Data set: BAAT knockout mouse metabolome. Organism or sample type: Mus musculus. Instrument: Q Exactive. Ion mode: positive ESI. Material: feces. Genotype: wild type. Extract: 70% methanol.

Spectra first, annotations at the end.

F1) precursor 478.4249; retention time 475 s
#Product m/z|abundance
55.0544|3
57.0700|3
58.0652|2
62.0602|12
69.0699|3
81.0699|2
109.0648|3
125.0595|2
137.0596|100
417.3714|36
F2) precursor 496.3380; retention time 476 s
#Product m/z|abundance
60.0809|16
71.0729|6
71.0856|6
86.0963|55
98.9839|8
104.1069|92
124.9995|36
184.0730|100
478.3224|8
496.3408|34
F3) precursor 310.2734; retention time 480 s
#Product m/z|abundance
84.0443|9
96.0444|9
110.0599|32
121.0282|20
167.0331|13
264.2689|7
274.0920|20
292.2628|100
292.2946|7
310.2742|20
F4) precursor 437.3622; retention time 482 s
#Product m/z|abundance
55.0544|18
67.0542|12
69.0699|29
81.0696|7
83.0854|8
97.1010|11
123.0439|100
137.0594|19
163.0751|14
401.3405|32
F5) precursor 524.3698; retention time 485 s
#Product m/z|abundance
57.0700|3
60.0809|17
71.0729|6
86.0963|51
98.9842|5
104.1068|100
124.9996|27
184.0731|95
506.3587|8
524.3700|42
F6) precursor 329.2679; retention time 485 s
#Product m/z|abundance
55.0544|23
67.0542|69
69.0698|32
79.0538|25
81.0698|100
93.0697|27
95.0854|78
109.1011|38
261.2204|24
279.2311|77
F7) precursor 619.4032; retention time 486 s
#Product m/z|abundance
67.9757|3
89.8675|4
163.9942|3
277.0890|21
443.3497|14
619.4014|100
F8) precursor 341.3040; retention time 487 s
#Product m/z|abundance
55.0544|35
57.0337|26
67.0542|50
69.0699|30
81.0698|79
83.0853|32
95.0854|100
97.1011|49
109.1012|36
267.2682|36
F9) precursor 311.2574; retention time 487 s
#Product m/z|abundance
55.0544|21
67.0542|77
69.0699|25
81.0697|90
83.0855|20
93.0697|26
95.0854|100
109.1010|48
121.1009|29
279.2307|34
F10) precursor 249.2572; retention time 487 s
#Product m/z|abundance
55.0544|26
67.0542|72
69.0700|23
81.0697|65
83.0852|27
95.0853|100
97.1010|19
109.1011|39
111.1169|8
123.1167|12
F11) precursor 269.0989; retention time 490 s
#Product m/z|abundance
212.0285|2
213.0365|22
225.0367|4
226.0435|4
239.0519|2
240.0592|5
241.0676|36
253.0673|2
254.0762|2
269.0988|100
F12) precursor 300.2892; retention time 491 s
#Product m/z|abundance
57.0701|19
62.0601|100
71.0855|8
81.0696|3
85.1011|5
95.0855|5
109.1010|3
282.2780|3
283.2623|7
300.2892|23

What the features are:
F1 (478.4249): Best ion formula, uncertain: C30H56NO3+.
Assigned peaks: 417.3714 = C28H49O2+ | 137.0596 = C8H9O2+ | 62.0602 = C2H8NO+
F2 (496.3380): [M+H]+ of LPC 16:0, C24H50NO7P (rule-based lipid annotation).
Assigned peaks: 496.3408 = C24H51NO7P+ (precursor) | 184.0730 = C5H15NO4P+ | 124.9995 = C2H6O4P+ | 104.1069 = C5H14NO+ | 98.9839 = H4O4P+ | 86.0963 = C5H12N+ | 71.0856 = C5H11+ | 60.0809 = C3H10N+
F3 (310.2734): The ion is C19H36NO2+.
Assigned peaks: 310.2742 = C19H36NO2+ (precursor) | 292.2628 = C19H34NO+ | 264.2689 = C18H34N+ | 110.0599 = C6H8NO+ | 96.0444 = C5H6NO+ | 84.0443 = C4H6NO+
F4 (437.3622): Likely formula C27H48O4 ([M+H]+, ion C27H49O4+). Class: Fatty Acyls.
Candidates for C27H48O4 [M+H]+, with the chance of each: 5% CCCCCCC(O)C(O)CCCCCCCCCCCCCc1cc(O)cc(O)c1 (in silico) | 5% OCCCCCCCCCCCCCCCCCCCC(O)Cc1cc(O)cc(O)c1 (in silico) | 4% CCCCCCCCC(O)C(O)CCCCCCCCCCCc1cc(O)cc(O)c1 (in silico) | 86% none of these
Assigned peaks: 401.3405 = C27H45O2+ | 163.0751 = C10H11O2+ | 137.0594 = C8H9O2+ | 123.0439 = C7H7O2+ | 97.1010 = C7H13+ | 83.0854 = C6H11+ | 81.0696 = C6H9+ | 69.0699 = C5H9+ | 67.0542 = C5H7+ | 55.0544 = C4H7+
F5 (524.3698): Lipid: LPC 18:0 (C26H54NO7P, [M+H]+).
Assigned peaks: 524.3700 = C26H55NO7P+ (precursor) | 506.3587 = C26H53NO6P+ | 184.0731 = C5H15NO4P+ | 124.9996 = C2H6O4P+ | 104.1068 = C5H14NO+ | 98.9842 = H4O4P+ | 86.0963 = C5H12N+ | 60.0809 = C3H10N+
F6 (329.2679): Likely formula C19H36O4 ([M+H]+, ion C19H37O4+).
Assigned peaks: 279.2311 = C18H31O2+ | 261.2204 = C18H29O+ | 109.1011 = C8H13+ | 95.0854 = C7H11+ | 93.0697 = C7H9+ | 81.0698 = C6H9+ | 79.0538 = C6H7+ | 69.0698 = C5H9+ | 67.0542 = C5H7+ | 55.0544 = C4H7+
F7 (619.4032): Unknown.
F8 (341.3040): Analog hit: MG 18:1 | [M+H-H2O]+ | delta +2.0157 | +H2. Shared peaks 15, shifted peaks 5. Ion formula C21H41O3+. Suggests two more hydrogens (a reduced form). Treat the relationship as a lead only.
Assigned peaks: 267.2682 = C18H35O+ | 109.1012 = C8H13+ | 97.1011 = C7H13+ | 95.0854 = C7H11+ | 83.0853 = C6H11+ | 81.0698 = C6H9+ | 69.0699 = C5H9+ | 67.0542 = C5H7+ | 57.0337 = C3H5O+ | 55.0544 = C4H7+
F9 (311.2574): The ion is C19H35O3+. Class: Fatty Acyls.
Assigned peaks: 279.2307 = C18H31O2+ | 121.1009 = C9H13+ | 109.1010 = C8H13+ | 95.0854 = C7H11+ | 93.0697 = C7H9+ | 83.0855 = C6H11+ | 81.0697 = C6H9+ | 69.0699 = C5H9+ | 67.0542 = C5H7+ | 55.0544 = C4H7+
F10 (249.2572): The ion is C18H33+.
Assigned peaks: 123.1167 = C9H15+ | 111.1169 = C8H15+ | 109.1011 = C8H13+ | 97.1010 = C7H13+ | 95.0853 = C7H11+ | 83.0852 = C6H11+ | 81.0697 = C6H9+ | 69.0700 = C5H9+ | 67.0542 = C5H7+ | 55.0544 = C4H7+
F11 (269.0989): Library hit: 2,4-Diethyl-thioxanthen-9-one; C17H16OS; [M+H]+; CCc1cc(CC)c2sc3ccccc3c(=O)c2c1.
Assigned peaks: 269.0988 = C17H17OS+ (precursor) | 253.0673 = C16H13OS+ | 241.0676 = C15H13OS+ | 240.0592 = C15H12OS+• | 239.0519 = C15H11OS+ | 225.0367 = C14H9OS+ | 213.0365 = C13H9OS+
F12 (300.2892): [M+H]+, C18H37NO2, CCCCCCCCCCCCCCCC(=O)NCCO, Palmitoylethanolamide [level 2] Branching and double-bond position are not determined by this spectrum.
Assigned peaks: 300.2892 = C18H38NO2+ (precursor) | 283.2623 = C18H35O2+ | 282.2780 = C18H36NO+ | 109.1010 = C8H13+ | 95.0855 = C7H11+ | 85.1011 = C6H13+ | 81.0696 = C6H9+ | 71.0855 = C5H11+ | 62.0601 = C2H8NO+ | 57.0701 = C4H9+
